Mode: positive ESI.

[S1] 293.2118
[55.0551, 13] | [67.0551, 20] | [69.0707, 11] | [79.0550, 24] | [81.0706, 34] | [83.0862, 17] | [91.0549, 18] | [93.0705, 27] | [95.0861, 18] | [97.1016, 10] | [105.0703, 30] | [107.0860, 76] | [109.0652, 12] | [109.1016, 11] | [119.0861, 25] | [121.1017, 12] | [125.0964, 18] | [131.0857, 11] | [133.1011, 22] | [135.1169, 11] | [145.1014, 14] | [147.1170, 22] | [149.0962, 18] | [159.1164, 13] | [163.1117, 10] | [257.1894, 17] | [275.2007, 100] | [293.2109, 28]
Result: The ion is C18H29O3+. Class: Fatty Acyls. Eluted at 209 s.
Peak assignments: 55.0551 C4H7+; 67.0551 C5H7+; 69.0707 C5H9+; 79.0550 C6H7+; 81.0706 C6H9+; 83.0862 C6H11+; 91.0549 C7H7+; 93.0705 C7H9+; 95.0861 C7H11+; 97.1016 C7H13+; 105.0703 C8H9+; 107.0860 C8H11+; 109.0652 C7H9O+; 109.1016 C8H13+; 119.0861 C9H11+; 121.1017 C9H13+; 125.0964 C8H13O+; 131.0857 C10H11+; 133.1011 C10H13+; 135.1169 C10H15+; 145.1014 C11H13+; 147.1170 C11H15+; 149.0962 C10H13O+; 163.1117 C11H15O+; 275.2007 C18H27O2+ (H2O lost); 293.2109 precursor

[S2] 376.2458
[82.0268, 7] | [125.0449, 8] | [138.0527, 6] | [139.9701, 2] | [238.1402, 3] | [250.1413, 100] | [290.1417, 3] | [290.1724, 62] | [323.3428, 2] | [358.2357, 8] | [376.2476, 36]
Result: The ion is C20H35NNaO4+. This ion alone may not settle the call. Eluted at 223 s.
Peak assignments: 82.0268 C2H5NNaO+; 138.0527 C5H9NNaO2+; 250.1413 C12H21NNaO3+; 290.1724 C15H25NNaO3+ (C5H10O lost); 358.2357 C20H33NNaO3+ (H2O lost); 376.2476 precursor

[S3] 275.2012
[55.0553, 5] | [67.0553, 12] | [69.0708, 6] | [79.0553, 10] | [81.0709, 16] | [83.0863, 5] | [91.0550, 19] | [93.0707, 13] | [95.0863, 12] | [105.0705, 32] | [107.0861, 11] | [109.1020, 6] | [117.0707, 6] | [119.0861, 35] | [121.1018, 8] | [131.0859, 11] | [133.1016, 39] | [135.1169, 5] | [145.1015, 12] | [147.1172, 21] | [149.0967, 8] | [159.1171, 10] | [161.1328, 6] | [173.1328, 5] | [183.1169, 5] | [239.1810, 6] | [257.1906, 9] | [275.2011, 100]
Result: The ion is C18H27O2+. Class: Fatty Acyls. Eluted at 219 s.
Peak assignments: 55.0553 C4H7+; 67.0553 C5H7+; 69.0708 C5H9+; 79.0553 C6H7+; 81.0709 C6H9+; 83.0863 C6H11+; 91.0550 C7H7+; 93.0707 C7H9+; 95.0863 C7H11+; 105.0705 C8H9+; 107.0861 C8H11+; 109.1020 C8H13+; 117.0707 C9H9+; 119.0861 C9H11+; 121.1018 C9H13+; 131.0859 C10H11+; 133.1016 C10H13+; 135.1169 C10H15+; 145.1015 C11H13+; 147.1172 C11H15+; 149.0967 C10H13O+; 159.1171 C12H15+; 161.1328 C12H17+; 173.1328 C13H17+; 239.1810 C18H23+ (2 H2O lost); 257.1906 C18H25O+ (H2O lost); 275.2011 precursor

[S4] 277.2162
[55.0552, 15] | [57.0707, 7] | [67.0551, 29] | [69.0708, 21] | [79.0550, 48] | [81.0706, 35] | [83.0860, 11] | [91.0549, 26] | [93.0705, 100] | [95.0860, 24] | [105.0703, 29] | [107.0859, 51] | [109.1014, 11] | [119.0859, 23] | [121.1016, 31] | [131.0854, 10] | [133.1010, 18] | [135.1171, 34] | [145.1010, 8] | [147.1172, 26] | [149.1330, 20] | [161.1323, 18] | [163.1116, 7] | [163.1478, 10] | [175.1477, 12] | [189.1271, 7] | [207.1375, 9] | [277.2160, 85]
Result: The ion is C18H29O2+. Eluted at 221 s.
Peak assignments: 55.0552 C4H7+; 57.0707 C4H9+; 67.0551 C5H7+; 69.0708 C5H9+; 79.0550 C6H7+; 81.0706 C6H9+; 83.0860 C6H11+; 91.0549 C7H7+; 93.0705 C7H9+; 95.0860 C7H11+; 105.0703 C8H9+; 107.0859 C8H11+; 109.1014 C8H13+; 119.0859 C9H11+; 121.1016 C9H13+; 131.0854 C10H11+; 133.1010 C10H13+; 135.1171 C10H15+; 145.1010 C11H13+; 147.1172 C11H15+; 149.1330 C11H17+; 161.1323 C12H17+; 163.1116 C11H15O+; 163.1478 C12H19+; 277.2160 precursor

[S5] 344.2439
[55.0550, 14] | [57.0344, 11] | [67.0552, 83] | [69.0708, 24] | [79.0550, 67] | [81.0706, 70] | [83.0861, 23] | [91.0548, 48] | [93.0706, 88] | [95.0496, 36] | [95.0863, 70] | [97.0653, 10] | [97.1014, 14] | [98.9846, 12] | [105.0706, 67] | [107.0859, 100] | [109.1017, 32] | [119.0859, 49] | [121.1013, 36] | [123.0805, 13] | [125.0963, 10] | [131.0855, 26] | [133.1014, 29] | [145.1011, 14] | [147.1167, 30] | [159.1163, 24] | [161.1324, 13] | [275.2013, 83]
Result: Ion C18H34NO5+, likely [M+NH4]+ of C18H30O5; structure open. Eluted at 210 s.
Peak assignments: 55.0550 C4H7+; 57.0344 C3H5O+; 67.0552 C5H7+; 69.0708 C5H9+; 79.0550 C6H7+; 81.0706 C6H9+; 83.0861 C6H11+; 91.0548 C7H7+; 93.0706 C7H9+; 95.0496 C6H7O+; 95.0863 C7H11+; 97.0653 C6H9O+; 97.1014 C7H13+; 105.0706 C8H9+; 107.0859 C8H11+; 109.1017 C8H13+; 119.0859 C9H11+; 121.1013 C9H13+; 123.0805 C8H11O+; 125.0963 C8H13O+; 131.0855 C10H11+; 133.1014 C10H13+; 145.1011 C11H13+; 147.1167 C11H15+; 161.1324 C12H17+

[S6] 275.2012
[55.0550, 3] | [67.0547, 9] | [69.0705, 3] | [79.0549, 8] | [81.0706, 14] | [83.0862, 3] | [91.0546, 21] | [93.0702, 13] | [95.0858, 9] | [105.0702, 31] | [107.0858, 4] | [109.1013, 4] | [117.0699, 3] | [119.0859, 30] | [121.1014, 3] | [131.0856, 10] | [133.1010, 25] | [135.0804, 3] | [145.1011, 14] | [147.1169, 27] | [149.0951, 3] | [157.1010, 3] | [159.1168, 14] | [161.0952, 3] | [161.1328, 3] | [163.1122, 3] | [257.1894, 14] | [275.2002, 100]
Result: The ion is C18H27O2+. Class: Fatty Acyls. Eluted at 212 s.
Peak assignments: 55.0550 C4H7+; 67.0547 C5H7+; 69.0705 C5H9+; 79.0549 C6H7+; 81.0706 C6H9+; 83.0862 C6H11+; 91.0546 C7H7+; 93.0702 C7H9+; 95.0858 C7H11+; 105.0702 C8H9+; 107.0858 C8H11+; 109.1013 C8H13+; 117.0699 C9H9+; 119.0859 C9H11+; 121.1014 C9H13+; 131.0856 C10H11+; 133.1010 C10H13+; 135.0804 C9H11O+; 145.1011 C11H13+; 147.1169 C11H15+; 157.1010 C12H13+; 159.1168 C12H15+; 161.1328 C12H17+; 163.1122 C11H15O+; 275.2002 precursor

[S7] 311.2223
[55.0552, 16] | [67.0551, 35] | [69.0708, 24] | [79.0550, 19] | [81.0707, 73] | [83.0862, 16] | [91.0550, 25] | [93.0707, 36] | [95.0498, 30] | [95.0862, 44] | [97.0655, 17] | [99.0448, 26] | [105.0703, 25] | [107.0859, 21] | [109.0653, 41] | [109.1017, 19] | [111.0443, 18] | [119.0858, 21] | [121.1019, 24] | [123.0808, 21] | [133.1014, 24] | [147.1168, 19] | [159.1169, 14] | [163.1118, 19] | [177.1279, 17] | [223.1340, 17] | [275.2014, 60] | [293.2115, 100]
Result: The ion is C18H31O4+. Eluted at 216 s.
Peak assignments: 55.0552 C4H7+; 67.0551 C5H7+; 69.0708 C5H9+; 79.0550 C6H7+; 81.0707 C6H9+; 83.0862 C6H11+; 91.0550 C7H7+; 93.0707 C7H9+; 95.0498 C6H7O+; 95.0862 C7H11+; 97.0655 C6H9O+; 99.0448 C5H7O2+; 105.0703 C8H9+; 107.0859 C8H11+; 109.0653 C7H9O+; 109.1017 C8H13+; 111.0443 C6H7O2+; 119.0858 C9H11+; 121.1019 C9H13+; 123.0808 C8H11O+; 133.1014 C10H13+; 147.1168 C11H15+; 159.1169 C12H15+; 163.1118 C11H15O+; 177.1279 C12H17O+; 223.1340 C13H19O3+ (C5H12O lost); 275.2014 C18H27O2+ (2 H2O lost); 293.2115 C18H29O3+ (H2O lost)

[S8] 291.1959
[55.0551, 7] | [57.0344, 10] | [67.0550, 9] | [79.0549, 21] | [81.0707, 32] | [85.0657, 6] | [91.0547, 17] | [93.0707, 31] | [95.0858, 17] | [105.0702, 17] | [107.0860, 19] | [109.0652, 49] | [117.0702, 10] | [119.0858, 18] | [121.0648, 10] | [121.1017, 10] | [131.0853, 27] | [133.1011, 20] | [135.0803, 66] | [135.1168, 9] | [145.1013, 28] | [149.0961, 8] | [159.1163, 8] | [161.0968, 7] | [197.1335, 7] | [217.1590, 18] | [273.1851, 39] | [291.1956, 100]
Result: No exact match. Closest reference: FA 18:3;O2 ([M+H-H2O]+ 293.2111), shifted by -2.0157 (-H2). Ion formula C18H27O3+. Treat the relationship as a lead only. Eluted at 218 s.
Peak assignments: 55.0551 C4H7+; 57.0344 C3H5O+; 67.0550 C5H7+; 79.0549 C6H7+; 81.0707 C6H9+; 85.0657 C5H9O+; 91.0547 C7H7+; 93.0707 C7H9+; 95.0858 C7H11+; 105.0702 C8H9+; 107.0860 C8H11+; 109.0652 C7H9O+; 117.0702 C9H9+; 119.0858 C9H11+; 121.0648 C8H9O+; 121.1017 C9H13+; 131.0853 C10H11+; 133.1011 C10H13+; 135.0803 C9H11O+; 135.1168 C10H15+; 145.1013 C11H13+; 149.0961 C10H13O+; 161.0968 C11H13O+; 273.1851 C18H25O2+ (H2O lost); 291.1956 precursor

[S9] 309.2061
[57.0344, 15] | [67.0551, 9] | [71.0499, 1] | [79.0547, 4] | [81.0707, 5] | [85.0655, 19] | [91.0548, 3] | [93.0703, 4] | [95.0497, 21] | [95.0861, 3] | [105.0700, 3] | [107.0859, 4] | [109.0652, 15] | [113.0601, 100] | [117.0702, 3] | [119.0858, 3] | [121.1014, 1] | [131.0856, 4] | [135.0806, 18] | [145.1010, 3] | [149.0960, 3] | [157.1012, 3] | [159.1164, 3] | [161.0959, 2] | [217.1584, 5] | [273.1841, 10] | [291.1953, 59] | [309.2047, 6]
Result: The ion is C18H29O4+. Eluted at 217 s.
Peak assignments: 57.0344 C3H5O+; 67.0551 C5H7+; 79.0547 C6H7+; 81.0707 C6H9+; 85.0655 C5H9O+; 95.0497 C6H7O+; 107.0859 C8H11+; 109.0652 C7H9O+; 113.0601 C6H9O2+; 131.0856 C10H11+; 135.0806 C9H11O+; 291.1953 C18H27O3+ (H2O lost); 309.2047 precursor

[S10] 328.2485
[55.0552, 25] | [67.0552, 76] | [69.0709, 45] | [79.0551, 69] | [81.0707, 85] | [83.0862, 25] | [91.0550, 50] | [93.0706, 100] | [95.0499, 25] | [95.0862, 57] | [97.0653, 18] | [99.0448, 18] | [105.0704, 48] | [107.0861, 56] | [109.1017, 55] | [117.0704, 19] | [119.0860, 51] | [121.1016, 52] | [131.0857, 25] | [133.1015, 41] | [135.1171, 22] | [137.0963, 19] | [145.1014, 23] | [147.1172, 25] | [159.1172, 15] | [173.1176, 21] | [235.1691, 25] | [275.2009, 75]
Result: Ion C18H34NO4+, likely [M+NH4]+ of C18H30O4; structure open. Eluted at 216 s.
Peak assignments: 55.0552 C4H7+; 67.0552 C5H7+; 69.0709 C5H9+; 79.0551 C6H7+; 81.0707 C6H9+; 83.0862 C6H11+; 91.0550 C7H7+; 93.0706 C7H9+; 95.0499 C6H7O+; 95.0862 C7H11+; 97.0653 C6H9O+; 99.0448 C5H7O2+; 105.0704 C8H9+; 107.0861 C8H11+; 109.1017 C8H13+; 117.0704 C9H9+; 119.0860 C9H11+; 121.1016 C9H13+; 131.0857 C10H11+; 133.1015 C10H13+; 135.1171 C10H15+; 137.0963 C9H13O+; 145.1014 C11H13+; 147.1172 C11H15+; 159.1172 C12H15+; 173.1176 C9H17O3+; 235.1691 C15H23O2+ (C3H11NO2 lost); 275.2009 C18H27O2+ (2 H2O + NH3 lost)

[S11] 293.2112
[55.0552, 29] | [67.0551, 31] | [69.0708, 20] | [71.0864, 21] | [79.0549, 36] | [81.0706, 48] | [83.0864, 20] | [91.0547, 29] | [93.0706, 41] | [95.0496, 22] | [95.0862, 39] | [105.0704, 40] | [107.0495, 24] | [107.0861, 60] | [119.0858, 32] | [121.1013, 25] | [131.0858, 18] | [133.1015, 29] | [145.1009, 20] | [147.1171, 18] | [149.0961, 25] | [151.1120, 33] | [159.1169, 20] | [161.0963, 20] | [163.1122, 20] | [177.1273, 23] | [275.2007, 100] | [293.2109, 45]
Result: The ion is C18H29O3+. Class: Fatty Acyls. Eluted at 212 s.
Peak assignments: 55.0552 C4H7+; 67.0551 C5H7+; 69.0708 C5H9+; 71.0864 C5H11+; 79.0549 C6H7+; 81.0706 C6H9+; 83.0864 C6H11+; 91.0547 C7H7+; 93.0706 C7H9+; 95.0496 C6H7O+; 95.0862 C7H11+; 105.0704 C8H9+; 107.0495 C7H7O+; 107.0861 C8H11+; 119.0858 C9H11+; 121.1013 C9H13+; 131.0858 C10H11+; 133.1015 C10H13+; 145.1009 C11H13+; 147.1171 C11H15+; 149.0961 C10H13O+; 151.1120 C10H15O+; 159.1169 C12H15+; 161.0963 C11H13O+; 163.1122 C11H15O+; 177.1273 C12H17O+; 275.2007 C18H27O2+ (H2O lost); 293.2109 precursor

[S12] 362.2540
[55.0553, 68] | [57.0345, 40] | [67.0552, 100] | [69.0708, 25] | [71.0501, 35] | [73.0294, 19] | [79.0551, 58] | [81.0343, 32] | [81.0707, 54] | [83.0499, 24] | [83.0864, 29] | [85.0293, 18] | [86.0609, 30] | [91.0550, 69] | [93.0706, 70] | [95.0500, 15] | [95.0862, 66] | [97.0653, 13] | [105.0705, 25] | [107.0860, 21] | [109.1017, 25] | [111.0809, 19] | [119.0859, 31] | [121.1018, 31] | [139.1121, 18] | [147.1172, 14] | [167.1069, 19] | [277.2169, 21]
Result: The ion is C18H36NO6+. Eluted at 221 s.
Peak assignments: 55.0553 C4H7+; 57.0345 C3H5O+; 67.0552 C5H7+; 69.0708 C5H9+; 71.0501 C4H7O+; 73.0294 C3H5O2+; 79.0551 C6H7+; 81.0343 C5H5O+; 81.0707 C6H9+; 83.0499 C5H7O+; 83.0864 C6H11+; 85.0293 C4H5O2+; 91.0550 C7H7+; 93.0706 C7H9+; 95.0500 C6H7O+; 95.0862 C7H11+; 97.0653 C6H9O+; 105.0705 C8H9+; 107.0860 C8H11+; 109.1017 C8H13+; 111.0809 C7H11O+; 119.0859 C9H11+; 121.1018 C9H13+; 139.1121 C9H15O+; 147.1172 C11H15+; 167.1069 C10H15O2+

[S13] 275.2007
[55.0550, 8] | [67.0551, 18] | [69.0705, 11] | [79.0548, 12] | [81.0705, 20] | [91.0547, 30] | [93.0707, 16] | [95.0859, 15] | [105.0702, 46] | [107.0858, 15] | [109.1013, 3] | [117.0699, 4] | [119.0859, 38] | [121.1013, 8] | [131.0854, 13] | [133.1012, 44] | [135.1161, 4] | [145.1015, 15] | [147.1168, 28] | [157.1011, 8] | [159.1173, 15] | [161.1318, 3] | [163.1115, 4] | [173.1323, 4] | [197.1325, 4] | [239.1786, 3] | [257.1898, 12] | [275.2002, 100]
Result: The ion is C18H27O2+. Class: Fatty Acyls. Eluted at 222 s.
Peak assignments: 55.0550 C4H7+; 67.0551 C5H7+; 69.0705 C5H9+; 79.0548 C6H7+; 81.0705 C6H9+; 91.0547 C7H7+; 93.0707 C7H9+; 95.0859 C7H11+; 105.0702 C8H9+; 107.0858 C8H11+; 109.1013 C8H13+; 117.0699 C9H9+; 119.0859 C9H11+; 121.1013 C9H13+; 131.0854 C10H11+; 133.1012 C10H13+; 145.1015 C11H13+; 147.1168 C11H15+; 157.1011 C12H13+; 159.1173 C12H15+; 163.1115 C11H15O+; 173.1323 C13H17+; 197.1325 C15H17+ (C3H10O2 lost); 257.1898 C18H25O+ (H2O lost); 275.2002 precursor

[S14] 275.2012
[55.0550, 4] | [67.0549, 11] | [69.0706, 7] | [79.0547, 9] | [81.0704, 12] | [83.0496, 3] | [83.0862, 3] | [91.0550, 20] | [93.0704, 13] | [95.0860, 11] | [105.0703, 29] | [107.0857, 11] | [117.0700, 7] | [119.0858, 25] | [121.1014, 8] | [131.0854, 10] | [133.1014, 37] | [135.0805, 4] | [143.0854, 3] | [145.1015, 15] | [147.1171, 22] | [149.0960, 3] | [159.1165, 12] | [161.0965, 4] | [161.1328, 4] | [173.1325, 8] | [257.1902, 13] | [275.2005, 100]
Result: The ion is C18H27O2+. Eluted at 216 s.
Peak assignments: 55.0550 C4H7+; 67.0549 C5H7+; 69.0706 C5H9+; 79.0547 C6H7+; 81.0704 C6H9+; 83.0496 C5H7O+; 83.0862 C6H11+; 91.0550 C7H7+; 93.0704 C7H9+; 95.0860 C7H11+; 105.0703 C8H9+; 107.0857 C8H11+; 117.0700 C9H9+; 119.0858 C9H11+; 121.1014 C9H13+; 131.0854 C10H11+; 133.1014 C10H13+; 135.0805 C9H11O+; 143.0854 C11H11+; 145.1015 C11H13+; 147.1171 C11H15+; 149.0960 C10H13O+; 159.1165 C12H15+; 161.0965 C11H13O+; 161.1328 C12H17+; 173.1325 C13H17+; 257.1902 C18H25O+ (H2O lost); 275.2005 precursor

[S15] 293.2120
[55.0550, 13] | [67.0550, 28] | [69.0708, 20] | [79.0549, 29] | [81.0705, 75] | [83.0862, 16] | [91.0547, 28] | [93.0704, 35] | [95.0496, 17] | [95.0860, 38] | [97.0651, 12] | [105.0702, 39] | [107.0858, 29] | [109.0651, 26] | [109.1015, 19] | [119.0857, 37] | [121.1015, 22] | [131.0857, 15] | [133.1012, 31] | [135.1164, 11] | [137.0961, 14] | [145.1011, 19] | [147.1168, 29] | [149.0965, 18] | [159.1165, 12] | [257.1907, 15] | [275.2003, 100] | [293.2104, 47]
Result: The ion is C18H29O3+. Eluted at 219 s.
Peak assignments: 55.0550 C4H7+; 67.0550 C5H7+; 69.0708 C5H9+; 79.0549 C6H7+; 81.0705 C6H9+; 83.0862 C6H11+; 91.0547 C7H7+; 93.0704 C7H9+; 95.0496 C6H7O+; 95.0860 C7H11+; 97.0651 C6H9O+; 105.0702 C8H9+; 107.0858 C8H11+; 109.0651 C7H9O+; 109.1015 C8H13+; 119.0857 C9H11+; 121.1015 C9H13+; 131.0857 C10H11+; 133.1012 C10H13+; 135.1164 C10H15+; 137.0961 C9H13O+; 145.1011 C11H13+; 147.1168 C11H15+; 149.0965 C10H13O+; 159.1165 C12H15+; 257.1907 C18H25O+ (2 H2O lost); 275.2003 C18H27O2+ (H2O lost); 293.2104 precursor

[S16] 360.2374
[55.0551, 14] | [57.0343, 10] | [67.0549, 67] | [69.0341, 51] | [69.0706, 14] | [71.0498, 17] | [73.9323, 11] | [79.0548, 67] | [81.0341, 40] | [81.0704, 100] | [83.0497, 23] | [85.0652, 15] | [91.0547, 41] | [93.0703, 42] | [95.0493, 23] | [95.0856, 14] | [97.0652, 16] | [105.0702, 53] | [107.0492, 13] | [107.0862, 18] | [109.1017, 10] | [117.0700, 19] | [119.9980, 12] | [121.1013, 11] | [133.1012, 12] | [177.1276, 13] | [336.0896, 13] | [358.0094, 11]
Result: Ion C18H34NO6+, likely [M+NH4]+ of C18H30O6; structure open. Eluted at 210 s.
Peak assignments: 55.0551 C4H7+; 57.0343 C3H5O+; 67.0549 C5H7+; 69.0341 C4H5O+; 69.0706 C5H9+; 71.0498 C4H7O+; 79.0548 C6H7+; 81.0341 C5H5O+; 81.0704 C6H9+; 83.0497 C5H7O+; 85.0652 C5H9O+; 91.0547 C7H7+; 93.0703 C7H9+; 95.0493 C6H7O+; 95.0856 C7H11+; 97.0652 C6H9O+; 105.0702 C8H9+; 107.0492 C7H7O+; 107.0862 C8H11+; 109.1017 C8H13+; 117.0700 C9H9+; 121.1013 C9H13+; 133.1012 C10H13+; 177.1276 C12H17O+

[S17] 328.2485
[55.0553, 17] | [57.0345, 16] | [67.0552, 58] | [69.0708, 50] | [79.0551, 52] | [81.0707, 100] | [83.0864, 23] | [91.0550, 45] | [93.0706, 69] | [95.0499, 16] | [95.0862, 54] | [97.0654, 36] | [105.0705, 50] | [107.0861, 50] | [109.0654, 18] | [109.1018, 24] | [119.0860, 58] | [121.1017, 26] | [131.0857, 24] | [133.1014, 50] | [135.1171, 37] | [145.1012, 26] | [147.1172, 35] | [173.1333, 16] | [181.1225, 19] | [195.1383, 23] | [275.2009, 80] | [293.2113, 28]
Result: Ion C18H34NO4+, likely [M+NH4]+ of C18H30O4; structure open. Eluted at 219 s.
Peak assignments: 55.0553 C4H7+; 57.0345 C3H5O+; 67.0552 C5H7+; 69.0708 C5H9+; 79.0551 C6H7+; 81.0707 C6H9+; 83.0864 C6H11+; 91.0550 C7H7+; 93.0706 C7H9+; 95.0499 C6H7O+; 95.0862 C7H11+; 97.0654 C6H9O+; 105.0705 C8H9+; 107.0861 C8H11+; 109.0654 C7H9O+; 109.1018 C8H13+; 119.0860 C9H11+; 121.1017 C9H13+; 131.0857 C10H11+; 133.1014 C10H13+; 135.1171 C10H15+; 145.1012 C11H13+; 147.1172 C11H15+; 173.1333 C13H17+; 181.1225 C11H17O2+; 195.1383 C12H19O2+; 275.2009 C18H27O2+ (2 H2O + NH3 lost); 293.2113 C18H29O3+ (H2O + NH3 lost)

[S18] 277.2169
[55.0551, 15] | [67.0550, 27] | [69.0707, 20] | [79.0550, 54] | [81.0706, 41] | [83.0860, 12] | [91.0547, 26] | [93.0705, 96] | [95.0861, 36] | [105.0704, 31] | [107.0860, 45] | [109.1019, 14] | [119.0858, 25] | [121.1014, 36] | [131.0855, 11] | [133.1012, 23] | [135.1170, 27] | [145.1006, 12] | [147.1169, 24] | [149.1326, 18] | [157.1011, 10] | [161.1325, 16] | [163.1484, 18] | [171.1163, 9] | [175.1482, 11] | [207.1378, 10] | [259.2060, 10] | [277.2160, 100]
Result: The ion is C18H29O2+. Eluted at 216 s.
Peak assignments: 55.0551 C4H7+; 67.0550 C5H7+; 69.0707 C5H9+; 79.0550 C6H7+; 81.0706 C6H9+; 83.0860 C6H11+; 91.0547 C7H7+; 93.0705 C7H9+; 95.0861 C7H11+; 105.0704 C8H9+; 107.0860 C8H11+; 109.1019 C8H13+; 119.0858 C9H11+; 121.1014 C9H13+; 131.0855 C10H11+; 133.1012 C10H13+; 135.1170 C10H15+; 147.1169 C11H15+; 149.1326 C11H17+; 161.1325 C12H17+; 163.1484 C12H19+; 175.1482 C13H19+; 207.1378 C13H19O2+ (C5H10 lost); 259.2060 C18H27O+ (H2O lost); 277.2160 precursor

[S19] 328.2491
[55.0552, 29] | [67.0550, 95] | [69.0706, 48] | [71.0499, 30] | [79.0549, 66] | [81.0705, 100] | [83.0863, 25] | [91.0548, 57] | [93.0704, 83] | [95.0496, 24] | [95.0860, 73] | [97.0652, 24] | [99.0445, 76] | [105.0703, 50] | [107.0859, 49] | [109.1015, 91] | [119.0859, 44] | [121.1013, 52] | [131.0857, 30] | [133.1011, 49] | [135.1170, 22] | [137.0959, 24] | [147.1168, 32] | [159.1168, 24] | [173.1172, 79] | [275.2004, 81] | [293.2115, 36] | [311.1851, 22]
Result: The ion is C18H34NO4+. Eluted at 221 s.
Peak assignments: 55.0552 C4H7+; 67.0550 C5H7+; 69.0706 C5H9+; 71.0499 C4H7O+; 79.0549 C6H7+; 81.0705 C6H9+; 83.0863 C6H11+; 91.0548 C7H7+; 93.0704 C7H9+; 95.0496 C6H7O+; 95.0860 C7H11+; 97.0652 C6H9O+; 99.0445 C5H7O2+; 105.0703 C8H9+; 107.0859 C8H11+; 109.1015 C8H13+; 119.0859 C9H11+; 121.1013 C9H13+; 131.0857 C10H11+; 133.1011 C10H13+; 135.1170 C10H15+; 137.0959 C9H13O+; 147.1168 C11H15+; 159.1168 C12H15+; 173.1172 C9H17O3+; 275.2004 C18H27O2+ (2 H2O + NH3 lost); 293.2115 C18H29O3+ (H2O + NH3 lost)

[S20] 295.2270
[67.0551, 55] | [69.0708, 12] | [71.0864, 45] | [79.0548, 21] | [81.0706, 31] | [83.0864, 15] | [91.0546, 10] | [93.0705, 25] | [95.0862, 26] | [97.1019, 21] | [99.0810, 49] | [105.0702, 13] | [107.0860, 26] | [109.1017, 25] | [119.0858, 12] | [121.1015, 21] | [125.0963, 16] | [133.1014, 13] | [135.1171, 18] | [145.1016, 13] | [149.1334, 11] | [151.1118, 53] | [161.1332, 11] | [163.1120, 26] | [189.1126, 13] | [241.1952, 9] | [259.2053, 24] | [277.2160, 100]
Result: The ion is C18H31O3+. Eluted at 212 s.
Peak assignments: 67.0551 C5H7+; 69.0708 C5H9+; 71.0864 C5H11+; 79.0548 C6H7+; 81.0706 C6H9+; 83.0864 C6H11+; 91.0546 C7H7+; 93.0705 C7H9+; 95.0862 C7H11+; 97.1019 C7H13+; 99.0810 C6H11O+; 105.0702 C8H9+; 107.0860 C8H11+; 109.1017 C8H13+; 119.0858 C9H11+; 121.1015 C9H13+; 125.0963 C8H13O+; 133.1014 C10H13+; 135.1171 C10H15+; 145.1016 C11H13+; 149.1334 C11H17+; 151.1118 C10H15O+; 161.1332 C12H17+; 163.1120 C11H15O+; 241.1952 C18H25+ (3 H2O lost); 277.2160 C18H29O2+ (H2O lost)

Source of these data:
Organism or sample type: Omphalea bracteata
Instrument: Q Exactive
Extract: ethyl acetate (100%)
Material: leaves
Method: Q Exactive, reverse phase C18, ESI positive
Study: sdiv ecometabolomics toydataset
Tags: ecometabolomics
MassIVE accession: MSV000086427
